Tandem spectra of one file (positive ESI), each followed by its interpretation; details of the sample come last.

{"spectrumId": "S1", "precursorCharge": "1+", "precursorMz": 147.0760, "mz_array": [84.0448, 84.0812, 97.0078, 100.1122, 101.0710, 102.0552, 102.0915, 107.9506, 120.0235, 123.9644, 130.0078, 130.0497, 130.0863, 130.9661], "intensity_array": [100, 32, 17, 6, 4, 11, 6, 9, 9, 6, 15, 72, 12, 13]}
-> Best structure, with high confidence: Glutamine, NC(=O)CCC(N)C(=O)O (C5H10N2O3, [M+H]+). Likely class: Carboxylic acids and derivatives. (p = 0.94). Observed at 0.5 min.
Peak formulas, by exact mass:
  84.0448 = C4H6NO+ (CH5NO2 lost)
  101.0710 = C4H9N2O+ (CH2O2 lost)
  102.0552 = C4H8NO2+ (CH3NO lost)
  130.0497 = C5H8NO3+ (NH3 lost)
Structure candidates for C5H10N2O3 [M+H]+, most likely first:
  Glutamine, NC(=O)CCC(N)C(=O)O, p=0.94
  something else, p=0.06

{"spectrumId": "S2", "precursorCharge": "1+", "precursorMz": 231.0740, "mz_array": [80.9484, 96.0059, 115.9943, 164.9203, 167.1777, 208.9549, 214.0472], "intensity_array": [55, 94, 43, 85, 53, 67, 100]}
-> Unassigned. Observed at 0.5 min.

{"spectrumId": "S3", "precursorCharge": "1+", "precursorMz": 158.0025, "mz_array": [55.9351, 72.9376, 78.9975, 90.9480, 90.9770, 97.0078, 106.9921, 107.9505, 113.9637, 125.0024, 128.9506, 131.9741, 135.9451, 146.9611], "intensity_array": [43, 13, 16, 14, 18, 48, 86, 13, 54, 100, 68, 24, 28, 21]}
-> Not annotated. Observed at 2.3 min.

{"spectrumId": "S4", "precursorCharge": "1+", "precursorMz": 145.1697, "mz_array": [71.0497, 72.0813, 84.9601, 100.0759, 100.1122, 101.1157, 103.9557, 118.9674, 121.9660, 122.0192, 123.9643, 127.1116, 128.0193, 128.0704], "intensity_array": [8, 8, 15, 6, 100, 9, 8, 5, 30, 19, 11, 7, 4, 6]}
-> Likely formula C8H20N2 ([M+H]+, ion C8H21N2+). (p = 0.91). Observed at 2.4 min.
Peak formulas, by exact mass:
  72.0813 = C4H10N+ (C4H11N lost)
  100.1122 = C6H14N+ (C2H7N lost)
Structure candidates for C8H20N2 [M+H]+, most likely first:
  N,N'-diethylbutane-1,4-diamine, CCNCCCCNCC, p=0.27
  something else, p=0.73

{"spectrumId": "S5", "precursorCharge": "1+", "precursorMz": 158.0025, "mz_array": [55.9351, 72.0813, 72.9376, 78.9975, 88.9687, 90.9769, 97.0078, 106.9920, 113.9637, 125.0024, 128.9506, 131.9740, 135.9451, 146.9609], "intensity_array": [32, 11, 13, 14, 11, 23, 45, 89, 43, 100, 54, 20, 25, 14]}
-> No confident match or formula. Observed at 2.6 min.

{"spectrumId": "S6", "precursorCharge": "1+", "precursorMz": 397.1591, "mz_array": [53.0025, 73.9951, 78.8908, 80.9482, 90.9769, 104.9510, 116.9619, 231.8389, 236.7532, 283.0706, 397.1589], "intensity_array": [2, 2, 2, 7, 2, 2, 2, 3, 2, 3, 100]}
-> Unassigned. Observed at 2.7 min.

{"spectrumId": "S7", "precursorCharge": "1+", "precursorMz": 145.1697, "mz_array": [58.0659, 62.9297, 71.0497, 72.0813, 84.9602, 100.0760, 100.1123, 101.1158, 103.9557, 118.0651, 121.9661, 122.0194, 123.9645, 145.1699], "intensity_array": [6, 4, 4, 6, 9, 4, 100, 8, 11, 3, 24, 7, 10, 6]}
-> Likely formula C8H20N2 ([M+H]+, ion C8H21N2+). Likely class: Organonitrogen compounds. (p = 0.92). Observed at 2.9 min.
Peak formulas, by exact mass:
  58.0659 = C3H8N+ (C5H13N lost)
  72.0813 = C4H10N+ (C4H11N lost)
  100.1123 = C6H14N+ (C2H7N lost)
  145.1699 = precursor
Structure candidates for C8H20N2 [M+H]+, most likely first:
  N,N'-diethylbutane-1,4-diamine, CCNCCCCNCC, p=0.27
  something else, p=0.73

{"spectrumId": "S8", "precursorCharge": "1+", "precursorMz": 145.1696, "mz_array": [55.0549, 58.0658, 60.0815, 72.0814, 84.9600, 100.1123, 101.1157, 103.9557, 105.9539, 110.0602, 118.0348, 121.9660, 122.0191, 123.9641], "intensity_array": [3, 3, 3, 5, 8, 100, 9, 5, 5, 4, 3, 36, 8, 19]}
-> Likely formula C8H20N2 ([M+H]+, ion C8H21N2+). (p = 0.92). Observed at 3.2 min.
Peak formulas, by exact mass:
  72.0814 = C4H10N+ (C4H11N lost)
  100.1123 = C6H14N+ (C2H7N lost)
Structure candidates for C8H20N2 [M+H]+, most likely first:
  N,N'-diethylbutane-1,4-diamine, CCNCCCCNCC, p=0.28
  something else, p=0.72

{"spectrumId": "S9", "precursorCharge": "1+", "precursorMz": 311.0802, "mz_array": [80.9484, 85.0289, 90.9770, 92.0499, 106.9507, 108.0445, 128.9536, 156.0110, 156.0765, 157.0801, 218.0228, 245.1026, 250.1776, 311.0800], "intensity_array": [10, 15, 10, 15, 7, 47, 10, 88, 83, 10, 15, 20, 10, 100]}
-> Tentative: Sulfadimethoxine (C12H14N4O4S, [M+H]+), COc1cc(NS(=O)(=O)c2ccc(N)cc2)nc(OC)n1, or a close isomer. The spectrum does not separate it from Sulfadoxine (COc1ncnc(NS(=O)(=O)c2ccc(N)cc2)c1OC). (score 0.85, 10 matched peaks). Observed at 3.3 min.
Peak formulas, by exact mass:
  92.0499 = C6H6N+
  108.0445 = C6H6NO+
  156.0110 = C6H6NO2S+
  156.0765 = C6H10N3O2+
  218.0228 = C6H8N3O4S+ (C6H7N lost)
  245.1026 = C12H13N4O2+ (H2O2S lost)
  311.0800 = precursor

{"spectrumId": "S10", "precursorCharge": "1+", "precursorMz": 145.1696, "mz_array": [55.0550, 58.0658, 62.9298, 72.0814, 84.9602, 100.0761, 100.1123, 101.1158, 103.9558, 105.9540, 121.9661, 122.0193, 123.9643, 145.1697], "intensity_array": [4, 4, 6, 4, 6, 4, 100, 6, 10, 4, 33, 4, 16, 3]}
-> Likely formula C8H20N2 ([M+H]+, ion C8H21N2+). (p = 0.92). Observed at 3.6 min.
Peak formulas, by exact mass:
  72.0814 = C4H10N+ (C4H11N lost)
  100.1123 = C6H14N+ (C2H7N lost)
  145.1697 = precursor
Structure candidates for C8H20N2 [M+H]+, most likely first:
  N,N'-diethylbutane-1,4-diamine, CCNCCCCNCC, p=0.28
  something else, p=0.72

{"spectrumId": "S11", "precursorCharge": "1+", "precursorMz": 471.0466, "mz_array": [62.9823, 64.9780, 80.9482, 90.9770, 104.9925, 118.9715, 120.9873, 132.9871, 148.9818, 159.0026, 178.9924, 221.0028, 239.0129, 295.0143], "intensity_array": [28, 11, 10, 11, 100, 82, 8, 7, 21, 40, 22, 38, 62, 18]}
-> Unassigned. Observed at 3.7 min.

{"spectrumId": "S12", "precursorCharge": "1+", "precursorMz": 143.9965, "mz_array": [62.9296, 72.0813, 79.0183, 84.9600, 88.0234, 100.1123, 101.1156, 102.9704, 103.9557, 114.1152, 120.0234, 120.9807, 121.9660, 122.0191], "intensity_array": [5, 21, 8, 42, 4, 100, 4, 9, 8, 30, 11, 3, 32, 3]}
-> Unknown. Observed at 3.7 min.

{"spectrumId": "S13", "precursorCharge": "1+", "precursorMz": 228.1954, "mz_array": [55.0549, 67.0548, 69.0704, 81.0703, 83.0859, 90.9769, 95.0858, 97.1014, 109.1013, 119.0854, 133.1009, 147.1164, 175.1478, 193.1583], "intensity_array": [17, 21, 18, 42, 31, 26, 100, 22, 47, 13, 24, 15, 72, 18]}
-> Composition C13H26NO2+; not identified further. Likely class: Fatty Acyls. (p = 1.00). Observed at 3.9 min.
Peak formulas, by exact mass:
  55.0549 = C4H7+
  67.0548 = C5H7+
  69.0704 = C5H9+
  81.0703 = C6H9+
  83.0859 = C6H11+
  95.0858 = C7H11+
  97.1014 = C7H13+
  109.1013 = C8H13+
  119.0854 = C9H11+
  133.1009 = C10H13+ (C3H13NO2 lost)
  147.1164 = C11H15+ (C2H11NO2 lost)
  175.1478 = C13H19+ (2 H2O + NH3 lost)
  193.1583 = C13H21O+ (H2O + NH3 lost)

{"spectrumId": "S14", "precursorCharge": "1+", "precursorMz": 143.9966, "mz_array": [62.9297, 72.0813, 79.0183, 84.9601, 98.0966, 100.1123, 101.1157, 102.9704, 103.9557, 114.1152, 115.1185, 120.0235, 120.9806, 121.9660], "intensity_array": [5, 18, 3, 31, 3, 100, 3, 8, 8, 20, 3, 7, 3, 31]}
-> No confident match or formula. Observed at 4.0 min.

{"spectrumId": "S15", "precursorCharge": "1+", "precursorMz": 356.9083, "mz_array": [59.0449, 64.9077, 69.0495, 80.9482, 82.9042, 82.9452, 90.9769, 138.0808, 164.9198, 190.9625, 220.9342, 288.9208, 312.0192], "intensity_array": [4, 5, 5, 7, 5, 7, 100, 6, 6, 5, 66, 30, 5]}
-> No confident match or formula. Observed at 4.0 min.

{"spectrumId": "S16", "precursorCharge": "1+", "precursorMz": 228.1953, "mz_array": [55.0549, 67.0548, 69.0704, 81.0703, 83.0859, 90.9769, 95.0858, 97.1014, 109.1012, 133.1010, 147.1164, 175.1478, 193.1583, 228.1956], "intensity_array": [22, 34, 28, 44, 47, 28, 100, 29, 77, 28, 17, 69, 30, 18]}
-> Composition C13H26NO2+; not identified further. (p = 1.00). Observed at 4.4 min.
Peak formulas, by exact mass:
  55.0549 = C4H7+
  67.0548 = C5H7+
  69.0704 = C5H9+
  81.0703 = C6H9+
  83.0859 = C6H11+
  95.0858 = C7H11+
  97.1014 = C7H13+
  109.1012 = C8H13+
  133.1010 = C10H13+ (C3H13NO2 lost)
  147.1164 = C11H15+ (C2H11NO2 lost)
  175.1478 = C13H19+ (2 H2O + NH3 lost)
  193.1583 = C13H21O+ (H2O + NH3 lost)
  228.1956 = precursor

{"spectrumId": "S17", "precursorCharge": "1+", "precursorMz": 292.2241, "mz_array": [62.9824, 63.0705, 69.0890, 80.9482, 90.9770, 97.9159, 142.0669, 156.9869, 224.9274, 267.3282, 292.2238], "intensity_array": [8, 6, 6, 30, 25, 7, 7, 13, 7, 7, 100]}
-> Not annotated. Observed at 4.5 min.

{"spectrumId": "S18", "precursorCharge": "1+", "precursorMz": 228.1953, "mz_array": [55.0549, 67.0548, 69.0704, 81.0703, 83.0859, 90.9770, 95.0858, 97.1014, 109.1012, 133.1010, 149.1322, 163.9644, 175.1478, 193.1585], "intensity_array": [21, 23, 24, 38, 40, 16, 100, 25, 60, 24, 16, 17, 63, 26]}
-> Composition C13H26NO2+; not identified further. (p = 1.00). Observed at 4.5 min.
Peak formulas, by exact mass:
  55.0549 = C4H7+
  67.0548 = C5H7+
  69.0704 = C5H9+
  81.0703 = C6H9+
  83.0859 = C6H11+
  95.0858 = C7H11+
  97.1014 = C7H13+
  109.1012 = C8H13+
  133.1010 = C10H13+ (C3H13NO2 lost)
  149.1322 = C11H17+ (C2H9NO2 lost)
  175.1478 = C13H19+ (2 H2O + NH3 lost)
  193.1585 = C13H21O+ (H2O + NH3 lost)

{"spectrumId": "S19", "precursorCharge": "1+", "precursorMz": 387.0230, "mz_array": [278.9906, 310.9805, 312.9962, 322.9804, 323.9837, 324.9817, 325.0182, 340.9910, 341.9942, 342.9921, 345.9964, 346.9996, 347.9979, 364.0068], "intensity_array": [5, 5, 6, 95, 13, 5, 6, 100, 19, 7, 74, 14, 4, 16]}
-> Unassigned. Observed at 4.6 min.

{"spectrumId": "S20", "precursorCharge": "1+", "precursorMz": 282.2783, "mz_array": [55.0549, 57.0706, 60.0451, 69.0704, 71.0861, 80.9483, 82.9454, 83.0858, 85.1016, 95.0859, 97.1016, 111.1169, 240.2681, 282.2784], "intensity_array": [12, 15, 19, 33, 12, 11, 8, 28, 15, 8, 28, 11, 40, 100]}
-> Composition C18H36NO+; not identified further. (p = 1.00). Observed at 4.9 min.
Peak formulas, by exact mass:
  55.0549 = C4H7+
  57.0706 = C4H9+
  60.0451 = C2H6NO+
  69.0704 = C5H9+
  71.0861 = C5H11+
  83.0858 = C6H11+
  85.1016 = C6H13+
  95.0859 = C7H11+
  97.1016 = C7H13+
  111.1169 = C8H15+
  240.2681 = C16H34N+ (C2H2O lost)
  282.2784 = precursor
Structure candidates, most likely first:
  CCCCCCC=CCCCCCCCCNC(C)=O as [M+H]+ (in silico), p=0.08
  N-[(2S,3R)-3-hydroxyhexadecan-2-yl]acetamide, CCCCCCCCCCCCCC(O)C(C)NC(C)=O as [M+H-H2O]+, p=0.04
  something else, p=0.88

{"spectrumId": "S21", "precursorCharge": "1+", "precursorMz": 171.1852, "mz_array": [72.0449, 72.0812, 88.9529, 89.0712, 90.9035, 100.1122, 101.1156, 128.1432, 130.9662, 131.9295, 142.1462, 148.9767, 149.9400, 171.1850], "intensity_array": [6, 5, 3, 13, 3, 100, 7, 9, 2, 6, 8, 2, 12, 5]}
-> Likely formula C10H22N2 ([M+H]+, ion C10H23N2+). (p = 0.90). Observed at 5.2 min.
Peak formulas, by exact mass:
  72.0812 = C4H10N+ (C6H13N lost)
  100.1122 = C6H14N+ (C4H9N lost)
  128.1432 = C8H18N+ (C2H5N lost)
  171.1850 = precursor

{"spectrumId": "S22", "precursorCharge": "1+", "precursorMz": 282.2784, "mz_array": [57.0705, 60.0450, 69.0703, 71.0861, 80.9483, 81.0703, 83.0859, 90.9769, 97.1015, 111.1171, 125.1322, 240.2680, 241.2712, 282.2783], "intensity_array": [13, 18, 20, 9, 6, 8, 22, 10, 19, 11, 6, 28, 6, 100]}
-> Composition C18H36NO+; not identified further. (p = 1.00). Observed at 5.2 min.
Peak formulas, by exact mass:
  57.0705 = C4H9+
  60.0450 = C2H6NO+
  69.0703 = C5H9+
  71.0861 = C5H11+
  81.0703 = C6H9+
  83.0859 = C6H11+
  97.1015 = C7H13+
  111.1171 = C8H15+
  125.1322 = C9H17+
  240.2680 = C16H34N+ (C2H2O lost)
  282.2783 = precursor
Structure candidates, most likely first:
  N-[(E)-hexadec-2-enyl]acetamide, CCCCCCCCCCCCCC=CCNC(C)=O as [M+H]+, p=0.44
  N-[(2S,3R)-3-hydroxyhexadecan-2-yl]acetamide, CCCCCCCCCCCCCC(O)C(C)NC(C)=O as [M+H-H2O]+, p=0.08
  something else, p=0.48

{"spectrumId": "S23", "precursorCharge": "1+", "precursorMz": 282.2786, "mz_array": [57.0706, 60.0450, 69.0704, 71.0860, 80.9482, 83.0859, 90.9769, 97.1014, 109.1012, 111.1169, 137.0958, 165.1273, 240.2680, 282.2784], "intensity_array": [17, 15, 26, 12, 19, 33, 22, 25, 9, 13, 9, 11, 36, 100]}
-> Composition C18H36NO+; not identified further. (p = 1.00). Observed at 5.6 min.
Peak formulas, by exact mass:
  57.0706 = C4H9+
  60.0450 = C2H6NO+
  69.0704 = C5H9+
  71.0860 = C5H11+
  83.0859 = C6H11+
  97.1014 = C7H13+
  109.1012 = C8H13+
  111.1169 = C8H15+
  137.0958 = C9H13O+
  240.2680 = C16H34N+ (C2H2O lost)
  282.2784 = precursor
Structure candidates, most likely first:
  CCCCCCC=CCCCCCCCCNC(C)=O as [M+H]+ (in silico), p=0.08
  N-[(2S,3R)-3-hydroxyhexadecan-2-yl]acetamide, CCCCCCCCCCCCCC(O)C(C)NC(C)=O as [M+H-H2O]+, p=0.04
  something else, p=0.88

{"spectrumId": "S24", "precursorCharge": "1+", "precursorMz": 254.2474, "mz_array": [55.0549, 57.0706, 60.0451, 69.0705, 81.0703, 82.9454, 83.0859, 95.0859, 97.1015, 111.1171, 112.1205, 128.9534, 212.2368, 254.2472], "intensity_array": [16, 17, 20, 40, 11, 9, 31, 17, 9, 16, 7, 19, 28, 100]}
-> Composition C16H32NO+; not identified further. (p = 1.00). Observed at 5.6 min.
Peak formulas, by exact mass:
  55.0549 = C4H7+
  57.0706 = C4H9+
  60.0451 = C2H6NO+
  69.0705 = C5H9+
  81.0703 = C6H9+
  83.0859 = C6H11+
  95.0859 = C7H11+
  97.1015 = C7H13+
  111.1171 = C8H15+
  212.2368 = C14H30N+ (C2H2O lost)
  254.2472 = precursor
Structure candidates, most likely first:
  N-[(Z)-tetradec-9-enyl]acetamide, CCCCC=CCCCCCCCCNC(C)=O as [M+H]+, p=0.12
  N-(3-hydroxytetradecan-2-yl)acetamide, CCCCCCCCCCCC(O)C(C)NC(C)=O as [M+H-H2O]+, p=0.07
  something else, p=0.81

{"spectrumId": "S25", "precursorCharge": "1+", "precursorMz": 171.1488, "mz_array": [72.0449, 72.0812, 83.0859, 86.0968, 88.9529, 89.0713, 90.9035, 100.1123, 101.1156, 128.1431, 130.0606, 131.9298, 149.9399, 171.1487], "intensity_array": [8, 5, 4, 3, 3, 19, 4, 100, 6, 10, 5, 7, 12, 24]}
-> Likely formula C9H18N2O ([M+H]+, ion C9H19N2O+). (p = 0.90). Observed at 5.8 min.
Peak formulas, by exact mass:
  72.0449 = C3H6NO+ (C6H13N lost)
  72.0812 = C4H10N+ (C5H9NO lost)
  83.0859 = C6H11+ (C3H8N2O lost)
  89.0713 = C3H9N2O+ (C6H10 lost)
  100.1123 = C6H14N+ (C3H5NO lost)
  128.1431 = C8H18N+ (HNCO lost)
  171.1487 = precursor
Structure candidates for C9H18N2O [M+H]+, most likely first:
  2-amino-N-cyclohexylpropanamide, CC(N)C(=O)NC1CCCCC1, p=0.21
  something else, p=0.79

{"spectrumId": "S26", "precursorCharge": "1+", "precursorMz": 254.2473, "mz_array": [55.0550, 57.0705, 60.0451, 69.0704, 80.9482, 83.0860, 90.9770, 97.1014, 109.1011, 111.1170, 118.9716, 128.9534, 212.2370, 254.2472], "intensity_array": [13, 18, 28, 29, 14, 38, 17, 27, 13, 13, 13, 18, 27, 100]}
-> Composition C16H32NO+; not identified further. (p = 1.00). Observed at 5.8 min.
Peak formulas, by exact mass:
  55.0550 = C4H7+
  57.0705 = C4H9+
  60.0451 = C2H6NO+
  69.0704 = C5H9+
  83.0860 = C6H11+
  97.1014 = C7H13+
  109.1011 = C8H13+
  111.1170 = C8H15+
  212.2370 = C14H30N+ (C2H2O lost)
  254.2472 = precursor
Structure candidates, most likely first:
  N-[(Z)-tetradec-9-enyl]acetamide, CCCCC=CCCCCCCCCNC(C)=O as [M+H]+, p=0.12
  N-(3-hydroxytetradecan-2-yl)acetamide, CCCCCCCCCCCC(O)C(C)NC(C)=O as [M+H-H2O]+, p=0.07
  something else, p=0.81

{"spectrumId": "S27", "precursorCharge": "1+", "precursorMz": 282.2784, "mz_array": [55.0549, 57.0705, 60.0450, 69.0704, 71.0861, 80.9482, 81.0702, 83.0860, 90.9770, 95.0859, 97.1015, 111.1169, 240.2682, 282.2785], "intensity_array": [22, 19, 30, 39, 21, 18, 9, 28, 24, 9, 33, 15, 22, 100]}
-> Composition C18H36NO+; not identified further. (p = 1.00). Observed at 6.1 min.
Peak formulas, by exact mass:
  55.0549 = C4H7+
  57.0705 = C4H9+
  60.0450 = C2H6NO+
  69.0704 = C5H9+
  71.0861 = C5H11+
  81.0702 = C6H9+
  83.0860 = C6H11+
  95.0859 = C7H11+
  97.1015 = C7H13+
  111.1169 = C8H15+
  240.2682 = C16H34N+ (C2H2O lost)
  282.2785 = precursor
Structure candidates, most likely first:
  N-[(E)-hexadec-2-enyl]acetamide, CCCCCCCCCCCCCC=CCNC(C)=O as [M+H]+, p=0.44
  N-[(2S,3R)-3-hydroxyhexadecan-2-yl]acetamide, CCCCCCCCCCCCCC(O)C(C)NC(C)=O as [M+H-H2O]+, p=0.08
  something else, p=0.48

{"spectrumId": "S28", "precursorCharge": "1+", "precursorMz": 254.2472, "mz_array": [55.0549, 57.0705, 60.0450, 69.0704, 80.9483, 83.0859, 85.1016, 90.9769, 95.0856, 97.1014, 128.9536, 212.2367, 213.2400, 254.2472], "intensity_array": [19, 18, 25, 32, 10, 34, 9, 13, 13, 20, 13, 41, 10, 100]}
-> Composition C16H32NO+; not identified further. (p = 1.00). Observed at 6.2 min.
Peak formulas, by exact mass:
  55.0549 = C4H7+
  57.0705 = C4H9+
  60.0450 = C2H6NO+
  69.0704 = C5H9+
  83.0859 = C6H11+
  85.1016 = C6H13+
  95.0856 = C7H11+
  97.1014 = C7H13+
  212.2367 = C14H30N+ (C2H2O lost)
  254.2472 = precursor
Structure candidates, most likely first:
  N-[(Z)-tetradec-9-enyl]acetamide, CCCCC=CCCCCCCCCNC(C)=O as [M+H]+, p=0.12
  N-(3-hydroxytetradecan-2-yl)acetamide, CCCCCCCCCCCC(O)C(C)NC(C)=O as [M+H-H2O]+, p=0.07
  something else, p=0.81

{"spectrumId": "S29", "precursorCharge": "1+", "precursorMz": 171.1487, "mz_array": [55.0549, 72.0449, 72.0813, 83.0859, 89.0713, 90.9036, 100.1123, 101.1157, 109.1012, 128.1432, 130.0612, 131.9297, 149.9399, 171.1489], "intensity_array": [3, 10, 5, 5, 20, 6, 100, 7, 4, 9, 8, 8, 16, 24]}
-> Likely formula C9H18N2O ([M+H]+, ion C9H19N2O+). (p = 0.90). Observed at 6.2 min.
Peak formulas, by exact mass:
  72.0449 = C3H6NO+ (C6H13N lost)
  72.0813 = C4H10N+ (C5H9NO lost)
  83.0859 = C6H11+ (C3H8N2O lost)
  89.0713 = C3H9N2O+ (C6H10 lost)
  100.1123 = C6H14N+ (C3H5NO lost)
  128.1432 = C8H18N+ (HNCO lost)
  171.1489 = precursor
Structure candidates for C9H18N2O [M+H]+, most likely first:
  2-amino-N-cyclohexylpropanamide, CC(N)C(=O)NC1CCCCC1, p=0.21
  something else, p=0.79

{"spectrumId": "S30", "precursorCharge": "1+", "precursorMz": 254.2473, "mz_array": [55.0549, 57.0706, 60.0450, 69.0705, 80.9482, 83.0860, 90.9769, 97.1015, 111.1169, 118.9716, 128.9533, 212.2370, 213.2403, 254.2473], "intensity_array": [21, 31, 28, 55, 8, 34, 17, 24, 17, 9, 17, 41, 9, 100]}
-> Composition C16H32NO+; not identified further. (p = 1.00). Observed at 6.3 min.
Peak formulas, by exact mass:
  55.0549 = C4H7+
  57.0706 = C4H9+
  60.0450 = C2H6NO+
  69.0705 = C5H9+
  83.0860 = C6H11+
  97.1015 = C7H13+
  111.1169 = C8H15+
  212.2370 = C14H30N+ (C2H2O lost)
  254.2473 = precursor
Structure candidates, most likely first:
  N-[(Z)-tetradec-9-enyl]acetamide, CCCCC=CCCCCCCCCNC(C)=O as [M+H]+, p=0.12
  N-(3-hydroxytetradecan-2-yl)acetamide, CCCCCCCCCCCC(O)C(C)NC(C)=O as [M+H-H2O]+, p=0.07
  something else, p=0.81

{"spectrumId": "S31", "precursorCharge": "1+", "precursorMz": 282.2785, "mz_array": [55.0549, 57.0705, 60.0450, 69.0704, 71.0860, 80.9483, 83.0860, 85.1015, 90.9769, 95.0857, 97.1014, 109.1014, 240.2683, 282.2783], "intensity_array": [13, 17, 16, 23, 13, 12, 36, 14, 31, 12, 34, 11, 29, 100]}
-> Composition C18H36NO+; not identified further. (p = 1.00). Observed at 6.5 min.
Peak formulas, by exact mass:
  55.0549 = C4H7+
  57.0705 = C4H9+
  60.0450 = C2H6NO+
  69.0704 = C5H9+
  71.0860 = C5H11+
  83.0860 = C6H11+
  85.1015 = C6H13+
  95.0857 = C7H11+
  97.1014 = C7H13+
  109.1014 = C8H13+
  240.2683 = C16H34N+ (C2H2O lost)
  282.2783 = precursor

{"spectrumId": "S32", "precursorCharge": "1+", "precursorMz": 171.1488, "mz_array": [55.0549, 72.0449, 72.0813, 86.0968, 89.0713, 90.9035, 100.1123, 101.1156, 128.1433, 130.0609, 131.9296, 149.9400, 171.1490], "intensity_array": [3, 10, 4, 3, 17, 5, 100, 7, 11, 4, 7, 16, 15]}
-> Likely formula C9H18N2O ([M+H]+, ion C9H19N2O+). (p = 0.90). Observed at 6.6 min.
Peak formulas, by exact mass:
  72.0449 = C3H6NO+ (C6H13N lost)
  72.0813 = C4H10N+ (C5H9NO lost)
  89.0713 = C3H9N2O+ (C6H10 lost)
  100.1123 = C6H14N+ (C3H5NO lost)
  128.1433 = C8H18N+ (HNCO lost)
  171.1490 = precursor
Structure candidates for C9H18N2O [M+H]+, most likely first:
  2-amino-N-cyclohexylpropanamide, CC(N)C(=O)NC1CCCCC1, p=0.21
  something else, p=0.79

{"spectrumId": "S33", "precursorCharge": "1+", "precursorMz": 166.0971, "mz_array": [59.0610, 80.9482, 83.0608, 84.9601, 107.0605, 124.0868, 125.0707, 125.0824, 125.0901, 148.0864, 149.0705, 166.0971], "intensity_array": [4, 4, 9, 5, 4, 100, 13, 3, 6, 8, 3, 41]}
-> Likely formula C8H11N3O ([M+H]+, ion C8H12N3O+). (p = 0.87). Observed at 6.9 min.
Peak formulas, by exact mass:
  59.0610 = C2H7N2+
  83.0608 = C4H7N2+ (C4H5NO lost)
  107.0605 = C6H7N2+ (C2H5NO lost)
  124.0868 = C6H10N3+ (C2H2O lost)
  125.0707 = C6H9N2O+ (C2H3N lost)
  148.0864 = C8H10N3+ (H2O lost)
  166.0971 = precursor
Structure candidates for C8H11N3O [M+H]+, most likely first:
  N-(2,5-dimethylpyrimidin-4-yl)acetamide, CC(=O)Nc1nc(C)ncc1C (in silico), p=0.09
  CC(=O)Nc1cnc(C)nc1C (in silico), p=0.04
  CC(=O)Nc1nc(C)cnc1C (in silico), p=0.04
  something else, p=0.83

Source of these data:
Organism or sample type: Homo sapiens
MS platform: Q Exactive
Material: blood plasma
Dataset: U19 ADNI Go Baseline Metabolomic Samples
